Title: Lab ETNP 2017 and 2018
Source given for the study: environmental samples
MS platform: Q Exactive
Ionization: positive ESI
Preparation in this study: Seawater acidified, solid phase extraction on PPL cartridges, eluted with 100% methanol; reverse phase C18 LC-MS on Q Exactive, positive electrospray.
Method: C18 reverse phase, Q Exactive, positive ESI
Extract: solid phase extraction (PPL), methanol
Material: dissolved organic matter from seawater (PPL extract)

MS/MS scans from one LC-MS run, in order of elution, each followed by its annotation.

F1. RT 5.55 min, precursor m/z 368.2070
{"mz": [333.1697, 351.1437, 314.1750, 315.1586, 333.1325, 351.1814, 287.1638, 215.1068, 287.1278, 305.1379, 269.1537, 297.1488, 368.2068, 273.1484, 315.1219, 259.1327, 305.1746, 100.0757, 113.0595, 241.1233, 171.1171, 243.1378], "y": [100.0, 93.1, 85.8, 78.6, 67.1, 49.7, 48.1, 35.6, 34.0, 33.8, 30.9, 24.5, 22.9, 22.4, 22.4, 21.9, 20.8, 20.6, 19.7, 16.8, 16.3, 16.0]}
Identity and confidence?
Composition C19H30NO6+; not identified further.
Fragment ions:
- m/z 113.0595 C6H9O2+
- m/z 171.1171 C13H15+
- m/z 241.1233 C16H17O2+
- m/z 243.1378 C16H19O2+
- m/z 259.1327 C16H19O3+
- m/z 269.1537 C18H21O2+ loss of CH9NO4
- m/z 273.1484 C17H21O3+ loss of C2H9NO3
- m/z 287.1278 C17H19O4+ loss of C2H11NO2
- m/z 287.1638 C18H23O3+ loss of CH7NO3
- m/z 297.1488 C19H21O3+ loss of H9NO3
- m/z 305.1379 C17H21O5+ loss of C2H9NO
- m/z 305.1746 C18H25O4+ loss of CH5NO2
- m/z 314.1750 C19H24NO3+ loss of 3 H2O
- m/z 315.1586 C19H23O4+ loss of 2 H2O + NH3
- m/z 333.1697 C19H25O5+ loss of H2O + NH3
- m/z 351.1814 C19H27O6+ loss of NH3
- m/z 368.2068 C19H30NO6+ precursor

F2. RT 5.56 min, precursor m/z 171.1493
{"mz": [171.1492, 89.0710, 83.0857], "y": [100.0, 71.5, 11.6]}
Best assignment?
C9H19N2O+; most likely C9H18N2O as [M+H]+. No structure assigned.
Fragment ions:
- m/z 83.0857 C6H11+ loss of C3H8N2O
- m/z 89.0710 C3H9N2O+ loss of C6H10
- m/z 171.1492 C9H19N2O+ precursor
Ranked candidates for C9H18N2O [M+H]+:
- 2-amino-N-cyclohexylpropanamide, CC(N)C(=O)NC1CCCCC1 0.08
- 2-(methylamino)-N-(1-methylcyclopentyl)acetamide, CNCC(=O)NC1(C)CCCC1 0.04
- 1-Cyclohexyl-3-ethylurea, CCNC(=O)NC1CCCCC1 0.04
- other 0.84

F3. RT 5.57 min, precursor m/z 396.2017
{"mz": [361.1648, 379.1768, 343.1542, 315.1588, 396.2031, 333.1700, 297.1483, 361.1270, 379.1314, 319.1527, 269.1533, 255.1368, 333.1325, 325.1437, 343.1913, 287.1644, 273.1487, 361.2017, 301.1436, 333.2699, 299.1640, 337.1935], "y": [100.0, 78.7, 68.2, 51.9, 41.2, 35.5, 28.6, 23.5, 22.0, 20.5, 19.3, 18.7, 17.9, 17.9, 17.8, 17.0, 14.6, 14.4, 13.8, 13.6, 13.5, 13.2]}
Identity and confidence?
C20H30NO7+; most likely C20H26O7 as [M+NH4]+. No structure assigned.
Fragment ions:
- m/z 269.1533 C18H21O2+
- m/z 273.1487 C17H21O3+
- m/z 287.1644 C18H23O3+
- m/z 297.1483 C19H21O3+ loss of CH9NO4
- m/z 299.1640 C19H23O3+ loss of CH7NO4
- m/z 301.1436 C18H21O4+ loss of C2H9NO3
- m/z 315.1588 C19H23O4+ loss of CH7NO3
- m/z 325.1437 C20H21O4+ loss of H9NO3
- m/z 333.1325 C18H21O6+ loss of C2H9NO
- m/z 333.1700 C19H25O5+ loss of CH5NO2
- m/z 343.1542 C20H23O5+ loss of 2 H2O + NH3
- m/z 361.1648 C20H25O6+ loss of H2O + NH3
- m/z 396.2031 C20H30NO7+ precursor
